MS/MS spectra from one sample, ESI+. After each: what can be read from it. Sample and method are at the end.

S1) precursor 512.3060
{129.0547, 100%} "C6H9O3+"; {163.0603, 90%} "C6H11O5+"; {185.1538, 78%} "C11H21O2+"; {153.1276, 61%} "C10H17O+"; {111.0442, 43%} "C6H7O2+";
{239.0916, 35%} "C12H15O5+"; {117.0548, 34%} "C5H9O3+"; {153.0547, 24%} "C8H9O3+"; {203.1642, 21%} "C11H23O3+"; {147.0653, 18%} "C6H11O4+";
{275.1126, 16%} "C12H19O7+"; {164.0920, 14%} "C6H14NO4+"; {127.0391, 13%} "C6H7O3+"; {201.0757, 12%} "C9H13O5+"; {135.1169, 11%} "C10H15+";
{171.0652, 11%} "C8H11O4+"; {257.1017, 9%} "C12H17O6+"; {113.0597, 8%} "C6H9O2+"
Call: C23H46NO11+; most likely C23H42O11 as [M+NH4]+. No structure assigned. Class: Fatty Acyls. tR 5.3 min.

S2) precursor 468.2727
{327.2534, 100%} "C19H35O4+"; {155.0106, 48%} "C3H8O5P+"; {328.2572, 15%}; {407.2207, 10%} "C19H36O7P+ (C2H7NO lost)"; {103.0389, 10%} "C4H7O3+";
{225.2214, 8%} "C15H29O+"; {173.0208, 8%} "C3H10O6P+"; {235.2063, 7%} "C16H27O+"; {109.1012, 7%} "C8H13+"; {123.1168, 7%} "C9H15+";
{207.2108, 6%} "C15H27+"; {123.0805, 6%} "C8H11O+"; {123.0417, 4%}; {113.0598, 3%}; {217.1953, 3%};
{169.0862, 3%}; {314.2661, 3%}
Call: The ion is C21H43NO8P+. Class: Glycerophospholipids. tR 6.3 min.

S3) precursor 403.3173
{367.2961, 100%} "C21H39N2O3+ (2 H2O lost)"; {118.1228, 65%} "C6H16NO+"; {169.1338, 43%} "C9H17N2O+"; {368.2996, 15%}; {258.2069, 8%} "C14H28NO3+";
{349.2855, 6%} "C21H37N2O2+ (3 H2O lost)"; {240.1964, 5%} "C14H26NO2+"; {211.1443, 5%} "C11H19N2O2+"; {187.1442, 5%} "C9H19N2O2+"; {100.1122, 4%} "C6H14N+"
Call: C21H43N2O5+; most likely C21H42N2O5 as [M+H]+. No structure assigned. tR 6.3 min.
Possible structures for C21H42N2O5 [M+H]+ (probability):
- CCCCCCCCCC(O)CC(=O)NC(CO)C(=O)NC(CO)CC(C)C (in silico): 0.15
- other: 0.85

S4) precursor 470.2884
{117.0547, 100%} "C5H9O3+"; {155.0105, 68%} "C3H8O5P+"; {197.0211, 63%} "C5H10O6P+"; {329.2690, 33%} "C19H37O4+"; {391.2247, 30%} "C19H36O6P+ (C2H9NO2 lost)";
{237.2216, 22%} "C16H29O+"; {173.0210, 10%} "C3H10O6P+"; {240.0636, 8%} "C7H15NO6P+"; {311.2587, 6%} "C19H35O3+"; {298.2740, 5%} "C18H36NO2+";
{330.2721, 5%}; {198.0526, 4%} "C5H13NO5P+"; {123.0802, 4%}; {118.0578, 3%}; {216.0633, 3%}
Call: The ion is C21H45NO8P+. Class: Glycerophospholipids. tR 6.7 min.

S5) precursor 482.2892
{341.2692, 100%} "C20H37O4+"; {155.0106, 60%} "C3H8O5P+"; {342.2728, 13%}; {173.0212, 12%} "C3H10O6P+"; {117.0547, 11%} "C5H9O3+";
{249.2213, 10%} "C17H29O+"; {123.0805, 8%} "C8H11O+"; {197.0211, 8%} "C5H10O6P+"; {101.0598, 7%} "C5H9O2+"; {109.1013, 7%} "C8H13+";
{123.0417, 7%}; {123.1169, 7%} "C9H15+"; {113.0597, 6%} "C6H9O2+"; {239.2373, 6%} "C16H31O+"; {103.0391, 5%} "C4H7O3+";
{198.0527, 5%} "C5H13NO5P+"; {231.2110, 5%} "C17H27+"; {421.2354, 5%} "C20H38O7P+ (C2H7NO lost)"
Call: The ion is C22H45NO8P+. Class: Glycerophospholipids. tR 6.7 min.

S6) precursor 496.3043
{355.2849, 100%} "C21H39O4+"; {155.0106, 62%} "C3H8O5P+"; {356.2888, 16%}; {123.0806, 13%} "C8H11O+"; {173.0210, 10%} "C3H10O6P+";
{435.2508, 10%} "C21H40O7P+ (C2H7NO lost)"; {109.1014, 10%} "C8H13+"; {263.2372, 9%} "C18H31O+"; {113.0598, 8%} "C6H9O2+"; {123.0417, 8%};
{137.0960, 6%} "C9H13O+"; {101.0598, 6%} "C5H9O2+"; {137.0574, 6%}; {123.1170, 6%} "C9H15+"; {245.2268, 5%} "C18H29+";
{197.1908, 5%} "C13H25O+"; {115.0752, 4%} "C6H11O2+"; {235.2421, 4%} "C17H31+"
Call: The ion is C23H47NO8P+. Class: Glycerophospholipids. tR 7.0 min.

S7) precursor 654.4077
{185.1539, 100%} "C11H21O2+"; {153.1276, 67%} "C10H17O+"; {143.1069, 34%} "C8H15O2+"; {163.0603, 23%} "C6H11O5+"; {125.0963, 22%} "C8H13O+";
{135.1169, 18%} "C10H15+"; {129.0547, 17%} "C6H9O3+"; {203.1645, 12%} "C11H23O3+"; {117.0547, 11%} "C5H9O3+"; {111.0442, 9%} "C6H7O2+";
{186.1572, 8%}; {239.0919, 5%} "C12H15O5+"; {154.1310, 4%}; {107.0857, 4%} "C8H11+"; {153.0546, 4%} "C8H9O3+";
{161.1174, 4%}; {123.0806, 4%}; {171.1384, 3%}
Call: C31H60NO13+; most likely C31H56O13 as [M+NH4]+. No structure assigned. tR 7.2 min.

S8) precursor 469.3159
{111.0442, 100%} "C6H7O2+"; {153.1276, 79%} "C10H17O+"; {135.1170, 39%} "C10H15+"; {171.1382, 26%} "C10H19O2+"; {154.1308, 7%};
{107.0857, 5%} "C8H11+"; {112.0476, 4%}; {123.0806, 4%} "C8H11O+"; {109.1013, 3%}; {111.0806, 3%}
Call: The ion is C26H45O7+. tR 7.4 min.

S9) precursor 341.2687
{153.1276, 100%} "C10H17O+"; {135.1169, 57%} "C10H15+"; {171.1382, 30%} "C10H19O2+"; {107.0857, 13%} "C8H11+"; {109.1014, 11%} "C8H13+";
{123.0806, 11%} "C8H11O+"; {209.0789, 8%}; {111.0804, 7%} "C7H11O+"; {154.1310, 7%}; {121.1013, 6%} "C9H13+";
{111.1170, 5%} "C8H15+"; {113.0598, 5%} "C6H9O2+"; {109.0650, 5%} "C7H9O+"; {169.0862, 4%} "C9H13O3+"; {137.0961, 4%};
{119.0857, 4%}; {101.0597, 4%}; {305.2474, 4%}
Call: The ion is C20H37O4+. tR 7.4 min.

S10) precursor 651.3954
{153.1276, 100%} "C10H17O+"; {171.1382, 68%} "C10H19O2+"; {135.1170, 30%} "C10H15+"; {111.0442, 11%} "C6H7O2+"; {129.0547, 10%} "C6H9O3+";
{239.0917, 9%} "C12H15O5+"; {154.1309, 7%}; {275.1129, 5%} "C12H19O7+"; {153.0548, 5%} "C8H9O3+"; {293.1234, 5%} "C12H21O8+";
{172.1415, 4%}; {107.0857, 4%} "C8H11+"; {147.0654, 3%}; {201.0760, 3%}; {257.1024, 3%}
Call: The ion is C32H59O13+. Class: Fatty Acyls. tR 7.4 min.

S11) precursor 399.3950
{352.3580, 100%} "C23H46NO+ (CH5NO lost)"; {381.3846, 68%} "C24H49N2O+ (H2O lost)"; {353.3612, 15%}; {382.3884, 10%}; {382.3680, 8%} "C24H48NO2+ (NH3 lost)";
{399.3951, 4%} "C24H51N2O2+ precursor"
Call: C24H51N2O2+; most likely C24H50N2O2 as [M+H]+. No structure assigned. Class: Fatty Acyls. tR 7.6 min.

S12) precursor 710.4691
{153.1276, 100%} "C10H17O+"; {185.1539, 85%} "C11H21O2+"; {171.1382, 63%} "C10H19O2+"; {171.0655, 61%} "C8H11O4+"; {111.0442, 27%} "C6H7O2+";
{135.1170, 26%} "C10H15+"; {163.0603, 22%} "C6H11O5+"; {123.0807, 21%} "C8H11O+"; {189.0758, 19%} "C8H13O5+"; {129.0548, 15%} "C6H9O3+";
{113.0598, 11%} "C6H9O2+"; {203.1648, 11%} "C11H23O3+"; {117.0547, 10%} "C5H9O3+"; {186.1569, 10%}; {115.0753, 9%} "C6H11O2+";
{101.0602, 9%} "C5H9O2+"; {111.0804, 8%} "C7H11O+"; {699.6804, 8%}
Call: C35H68NO13+; most likely C35H64O13 as [M+NH4]+. No structure assigned. tR 7.6 min.

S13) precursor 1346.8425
{185.1539, 100%} "C11H21O2+"; {153.1277, 68%} "C10H17O+"; {171.1382, 40%} "C10H19O2+"; {203.1646, 20%} "C11H23O3+"; {135.1171, 16%} "C10H15+";
{163.0604, 13%} "C6H11O5+"; {129.0547, 11%} "C6H9O3+"; {293.1242, 7%} "C12H21O8+"; {189.1488, 6%} "C10H21O3+"; {239.0918, 6%} "C12H15O5+";
{111.0443, 5%} "C6H7O2+"; {373.2959, 5%} "C21H41O5+"; {275.1119, 4%} "C12H19O7+"; {186.1570, 4%}; {117.0547, 3%};
{147.0655, 3%}; {154.1308, 3%}
Call: C66H124NO26+; most likely C33H60O13 as [2M+NH4]+. No structure assigned. Another ion of the same compound would help confirm this. tR 7.6 min.

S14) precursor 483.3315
{153.1276, 100%} "C10H17O+"; {111.0442, 100%} "C6H7O2+"; {135.1170, 46%} "C10H15+"; {185.1539, 39%} "C11H21O2+"; {171.1382, 12%} "C10H19O2+";
{123.0806, 10%} "C8H11O+"; {107.0857, 9%} "C8H11+"; {109.1013, 8%} "C8H13+"; {154.1309, 7%}; {123.0417, 7%};
{113.0598, 5%} "C6H9O2+"; {111.0805, 4%} "C7H11O+"; {101.0599, 4%} "C5H9O2+"; {181.0838, 4%}; {136.1202, 4%};
{111.1170, 4%}; {131.0704, 4%}; {109.0649, 4%}
Call: The ion is C27H47O7+. Class: Fatty Acyls. tR 7.6 min.

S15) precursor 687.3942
{687.3939, 100%} "C33H60NaO13+ precursor"; {315.1055, 10%} "C12H20NaO8+"; {503.2472, 9%}; {395.2776, 3%} "C21H40NaO5+"; {541.3350, 3%} "C27H50NaO9+";
{333.1160, 2%} "C12H22NaO9+"; {133.0860, 1%} "C6H13O3+"; {504.2493, 1%}; {316.1097, 1%}; {211.1307, 1%} "C10H20NaO3+";
{187.0580, 1%} "C6H12NaO5+"; {123.0419, 1%} "C5H8NaO2+"
Call: C33H60NaO13+; most likely C33H60O13 as [M+Na]+. No structure assigned. tR 7.7 min.
Possible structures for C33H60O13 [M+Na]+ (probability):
- CCCCCCCCC(CC(=O)O)OC(=O)CC(CCCCCCC)OC1OC(C)C(O)C(O)C1OC1OC(C)C(O)C(O)C1O (in silico): 0.14
- CCCCCCCC(CC(=O)OC)OC(=O)CC(CCCCCCC)OC1OC(C)C(O)C(O)C1OC1OC(C)C(O)C(O)C1O (in silico): 0.05
- other: 0.81

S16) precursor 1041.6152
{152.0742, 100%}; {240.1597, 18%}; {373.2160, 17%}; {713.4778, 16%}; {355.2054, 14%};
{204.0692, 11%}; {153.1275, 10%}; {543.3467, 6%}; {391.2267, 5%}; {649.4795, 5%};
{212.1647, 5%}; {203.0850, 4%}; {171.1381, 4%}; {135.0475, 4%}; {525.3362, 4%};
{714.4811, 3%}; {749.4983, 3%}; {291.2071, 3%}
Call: No confident match or formula. tR 7.7 min.

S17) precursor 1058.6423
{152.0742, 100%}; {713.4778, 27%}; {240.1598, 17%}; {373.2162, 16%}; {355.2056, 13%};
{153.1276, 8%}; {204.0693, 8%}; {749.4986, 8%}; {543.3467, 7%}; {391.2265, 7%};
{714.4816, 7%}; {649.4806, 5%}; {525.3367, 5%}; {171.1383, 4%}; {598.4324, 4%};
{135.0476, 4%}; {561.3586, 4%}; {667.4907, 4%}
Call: Not annotated. tR 7.8 min.

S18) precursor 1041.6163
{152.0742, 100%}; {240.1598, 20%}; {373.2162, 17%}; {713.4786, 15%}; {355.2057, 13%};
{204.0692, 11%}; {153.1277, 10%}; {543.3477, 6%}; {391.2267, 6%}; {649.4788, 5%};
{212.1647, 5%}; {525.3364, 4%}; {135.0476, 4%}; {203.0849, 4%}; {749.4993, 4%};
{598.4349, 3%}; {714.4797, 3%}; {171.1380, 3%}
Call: Unassigned. tR 7.8 min.

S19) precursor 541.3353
{541.3351, 100%} "C27H50NaO9+ precursor"; {357.1887, 11%} "C16H30NaO7+"; {211.1306, 8%} "C10H20NaO3+"; {395.2772, 4%} "C21H40NaO5+"; {358.1925, 1%};
{169.0474, 1%} "C6H10NaO4+"; {187.0579, 1%} "C6H12NaO5+"
Call: C27H50NaO9+; most likely C27H50O9 as [M+Na]+. No structure assigned. Class: Fatty Acyls. tR 7.9 min.
Possible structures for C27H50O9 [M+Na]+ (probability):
- CCCCCCCCC(CC(=O)O)OC(=O)CC(CCCCCCC)OC1OC(C)C(O)C(O)C1O (in silico): 0.14
- CCCCCCCC(CC(=O)OC)OC(=O)CC(CCCCCCC)OC1OC(C)C(O)C(O)C1O (in silico): 0.05
- other: 0.81

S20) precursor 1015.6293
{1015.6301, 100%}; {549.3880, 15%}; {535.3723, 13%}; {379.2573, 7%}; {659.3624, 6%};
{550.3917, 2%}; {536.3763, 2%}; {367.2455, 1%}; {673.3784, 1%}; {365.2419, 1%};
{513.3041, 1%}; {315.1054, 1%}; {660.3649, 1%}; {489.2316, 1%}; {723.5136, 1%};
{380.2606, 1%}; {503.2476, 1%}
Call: No confident match or formula. tR 8.1 min.

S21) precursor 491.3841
{321.2541, 100%} "C19H33N2O2+"; {153.1276, 79%} "C10H17O+"; {169.1338, 71%} "C9H17N2O+"; {491.3854, 22%} "C29H51N2O4+ precursor"; {322.2580, 13%};
{135.1169, 6%} "C10H15+"; {339.2653, 6%} "C19H35N2O3+"; {303.2432, 6%} "C19H31N2O+"; {123.0808, 6%} "C8H11O+"; {170.1370, 5%};
{113.0597, 4%} "C6H9O2+"; {107.0857, 4%} "C8H11+"; {154.1308, 4%}; {195.1127, 3%}; {221.1650, 3%}
Call: The ion is C29H51N2O4+. Another ion of the same compound would help confirm this. tR 8.2 min.

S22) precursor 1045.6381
{1045.6401, 100%} "C48H86N12NaO12+ precursor"; {1027.6288, 20%} "C48H84N12NaO11+ (H2O lost)"; {711.4416, 14%}; {541.3096, 13%}; {565.3846, 6%};
{673.3821, 5%}; {547.3740, 3%}; {1028.6353, 3%} "C48H85N12NaO11+•"; {712.4454, 3%}; {491.3842, 2%};
{549.3881, 2%}; {602.7725, 2%}; {1014.0084, 2%}; {949.6446, 2%}; {1030.9545, 2%};
{884.1533, 2%}; {674.3890, 2%}; {903.8270, 2%}
Call: The ion is C48H86N12NaO12+. tR 8.2 min.

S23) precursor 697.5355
{153.1276, 100%} "C10H17O+"; {321.2541, 95%} "C19H33N2O2+"; {169.1338, 70%} "C9H17N2O+"; {339.2646, 44%} "C19H35N2O3+"; {679.5262, 43%} "C39H71N2O7+ (H2O lost)";
{171.1382, 34%} "C10H19O2+"; {491.3852, 20%} "C29H51N2O4+"; {135.1170, 17%} "C10H15+"; {509.3960, 16%} "C29H53N2O5+"; {222.1492, 14%} "C13H20NO2+";
{118.1228, 14%} "C6H16NO+"; {680.5306, 13%}; {240.1598, 12%} "C13H22NO3+"; {322.2575, 9%}; {492.3885, 8%};
{212.1646, 4%} "C12H22NO2+"; {154.1307, 4%}; {661.5154, 4%}
Call: Tentative composition C39H73N2O8+. Another ion of the same compound would help confirm this. tR 8.3 min.

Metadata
Organism or sample type: Variovorax sp. YR634
Instrument: Q Exactive
This injection: strain: Variovorax sp. YR634; medium: R2A; extract: methanol-water (1:1); method: C18 reverse phase, positive mode, Q Exactive; material: culture supernatant
Title: Populus trees 153 microbial isolates
Tags: Populus tree, Plant-microbiome
